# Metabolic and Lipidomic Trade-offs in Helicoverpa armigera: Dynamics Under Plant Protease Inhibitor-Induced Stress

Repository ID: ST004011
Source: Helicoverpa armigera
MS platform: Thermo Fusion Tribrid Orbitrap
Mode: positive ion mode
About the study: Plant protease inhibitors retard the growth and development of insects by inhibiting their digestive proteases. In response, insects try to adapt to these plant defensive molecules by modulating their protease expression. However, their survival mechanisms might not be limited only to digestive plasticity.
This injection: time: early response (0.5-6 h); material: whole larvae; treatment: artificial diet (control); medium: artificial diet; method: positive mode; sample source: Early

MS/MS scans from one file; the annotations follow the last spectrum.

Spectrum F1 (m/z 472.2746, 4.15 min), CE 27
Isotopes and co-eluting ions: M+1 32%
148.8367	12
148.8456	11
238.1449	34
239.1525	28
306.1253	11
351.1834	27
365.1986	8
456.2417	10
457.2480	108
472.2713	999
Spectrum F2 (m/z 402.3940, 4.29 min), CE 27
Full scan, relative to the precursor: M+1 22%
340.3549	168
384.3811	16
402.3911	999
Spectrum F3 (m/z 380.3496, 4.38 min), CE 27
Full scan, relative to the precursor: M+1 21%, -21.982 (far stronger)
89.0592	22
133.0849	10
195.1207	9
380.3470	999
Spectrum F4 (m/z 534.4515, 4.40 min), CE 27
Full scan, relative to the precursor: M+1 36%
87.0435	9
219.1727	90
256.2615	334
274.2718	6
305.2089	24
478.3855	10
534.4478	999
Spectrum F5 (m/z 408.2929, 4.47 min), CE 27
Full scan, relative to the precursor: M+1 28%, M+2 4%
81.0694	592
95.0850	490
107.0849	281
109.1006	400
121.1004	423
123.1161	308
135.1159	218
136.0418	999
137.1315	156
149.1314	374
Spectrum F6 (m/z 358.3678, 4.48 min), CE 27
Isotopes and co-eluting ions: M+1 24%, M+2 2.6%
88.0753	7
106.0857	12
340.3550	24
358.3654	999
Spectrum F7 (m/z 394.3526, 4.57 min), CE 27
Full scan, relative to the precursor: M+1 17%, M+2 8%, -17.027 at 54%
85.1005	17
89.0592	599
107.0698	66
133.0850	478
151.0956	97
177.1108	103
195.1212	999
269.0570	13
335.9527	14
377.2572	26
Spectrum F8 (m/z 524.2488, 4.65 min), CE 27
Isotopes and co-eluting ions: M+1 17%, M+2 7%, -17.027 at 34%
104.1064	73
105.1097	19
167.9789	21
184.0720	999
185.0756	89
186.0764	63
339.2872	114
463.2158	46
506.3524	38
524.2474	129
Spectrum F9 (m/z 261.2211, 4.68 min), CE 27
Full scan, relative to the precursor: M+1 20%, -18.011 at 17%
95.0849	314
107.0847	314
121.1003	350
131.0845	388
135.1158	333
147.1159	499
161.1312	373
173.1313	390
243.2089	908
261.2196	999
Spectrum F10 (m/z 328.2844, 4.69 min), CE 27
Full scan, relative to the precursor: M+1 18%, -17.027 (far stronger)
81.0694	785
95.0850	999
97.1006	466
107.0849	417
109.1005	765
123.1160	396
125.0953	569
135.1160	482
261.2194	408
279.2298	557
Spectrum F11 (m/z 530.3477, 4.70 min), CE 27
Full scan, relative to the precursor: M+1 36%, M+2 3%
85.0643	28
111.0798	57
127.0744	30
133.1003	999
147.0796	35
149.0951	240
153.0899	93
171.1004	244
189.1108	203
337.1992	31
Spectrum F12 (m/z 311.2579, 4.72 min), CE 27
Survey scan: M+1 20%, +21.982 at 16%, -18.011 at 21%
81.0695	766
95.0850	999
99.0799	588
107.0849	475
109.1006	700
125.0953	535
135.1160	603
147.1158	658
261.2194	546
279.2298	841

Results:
F1 (472.2746): Likely formula C33H33N3 ([M+H]+, ion C33H34N3+).
Assigned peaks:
238.1449 = C16H18N2+•
239.1525 = C16H19N2+
306.1253 = C23H16N+
351.1834 = C25H23N2+
365.1986 = C26H25N2+
456.2417 = C32H30N3+
457.2480 = C32H31N3+•
472.2713 = C33H34N3+ (precursor)
Candidates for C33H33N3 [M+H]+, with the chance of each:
0.50 CN(C)c1ccc(C(c2ccc(N(C)C)cc2)c2ccc(Nc3ccccc3)c3ccccc23)cc1
0.50 other
F2 (402.3940): Likely formula C24H51NO3 ([M+H]+, ion C24H52NO3+).
Assigned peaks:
340.3549 = C22H46NO+
384.3811 = C24H50NO2+
402.3911 = C24H52NO3+ (precursor)
Candidates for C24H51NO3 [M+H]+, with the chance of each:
0.49 2-[2-(2-hydroxyethoxy)ethyl-octadecylamino]ethanol, CCCCCCCCCCCCCCCCCCN(CCO)CCOCCO
0.51 other
F3 (380.3496): The ion is C22H47NNaO2+. Another ion of the same compound would help confirm this.
F4 (534.4515): Best ion formula, uncertain: C33H60NO4+.
Assigned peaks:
219.1727 = C15H23O+
256.2615 = C16H34NO+
305.2089 = C19H29O3+
534.4478 = C33H60NO4+ (precursor)
F5 (408.2929): Likely formula C24H41NO2S ([M+H]+, ion C24H42NO2S+). Class: Prenol lipids.
Assigned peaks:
81.0694 = C6H9+
95.0850 = C7H11+
107.0849 = C8H11+
109.1006 = C8H13+
121.1004 = C9H13+
123.1161 = C9H15+
135.1159 = C10H15+
136.0418 = C4H10NO2S+
137.1315 = C10H17+
149.1314 = C11H17+
Candidates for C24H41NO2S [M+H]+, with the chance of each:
0.37 COC(=O)C(N)CSCC=C(C)CCC=C(C)CCC=C(C)CCC=C(C)C
0.04 COC(=O)C(CS)NCC=C(C)CCC=C(C)CCC=C(C)CCC=C(C)C
0.03 COC(=O)C(N)CSC(C=C(C)CCC=C(C)C)CC=C(C)CCC=C(C)C
0.56 other
F6 (358.3678): The ion is C22H48NO2+.
Assigned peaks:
340.3550 = C22H46NO+
358.3654 = C22H48NO2+ (precursor)
F7 (394.3526): Likely formula C21H44O5 ([M+NH4]+, ion C21H48NO5+). Class: Organooxygen compounds.
Assigned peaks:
107.0698 = C4H11O3+
151.0956 = C6H15O4+
195.1212 = C8H19O5+
Candidates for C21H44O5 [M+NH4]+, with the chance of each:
0.13 2-[2-[2-(2-tridecoxyethoxy)ethoxy]ethoxy]ethanol, CCCCCCCCCCCCCOCCOCCOCCOCCO
0.06 2-[2-[2-(2-tridecan-7-yloxyethoxy)ethoxy]ethoxy]ethanol, CCCCCCC(CCCCCC)OCCOCCOCCOCCO
0.04 CCCCCCCCCCCC(C)OCCOCCOCCOCCO (in silico)
0.77 other
F8 (524.2488): Unknown.
F9 (261.2211): The ion is C18H29O+.
Assigned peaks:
95.0849 = C7H11+
107.0847 = C8H11+
121.1003 = C9H13+
131.0845 = C10H11+
135.1158 = C10H15+
147.1159 = C11H15+
161.1312 = C12H17+
173.1313 = C13H17+
243.2089 = C18H27+
261.2196 = C18H29O+ (precursor)
F10 (328.2844): The ion is C19H38NO3+.
Assigned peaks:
81.0694 = C6H9+
95.0850 = C7H11+
97.1006 = C7H13+
107.0849 = C8H11+
109.1005 = C8H13+
123.1160 = C9H15+
125.0953 = C8H13O+
135.1160 = C10H15+
261.2194 = C18H29O+
279.2298 = C18H31O2+
F11 (530.3477): The ion is C31H48NO6+. Class: Benzene and substituted derivatives.
Assigned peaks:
111.0798 = C7H11O+
133.1003 = C10H13+
149.0951 = C10H13O+
153.0899 = C9H13O2+
171.1004 = C9H15O3+
189.1108 = C9H17O4+
F12 (311.2579): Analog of FA 18:2;O; mass difference +14.0157, +CH2. So [M+H]+ of C19H34O3. Reads as one more CH2 (methylated form or homolog). The scaffold is a hypothesis.
Assigned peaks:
81.0695 = C6H9+
95.0850 = C7H11+
99.0799 = C6H11O+
107.0849 = C8H11+
109.1006 = C8H13+
125.0953 = C8H13O+
135.1160 = C10H15+
147.1158 = C11H15+
261.2194 = C18H29O+
279.2298 = C18H31O2+
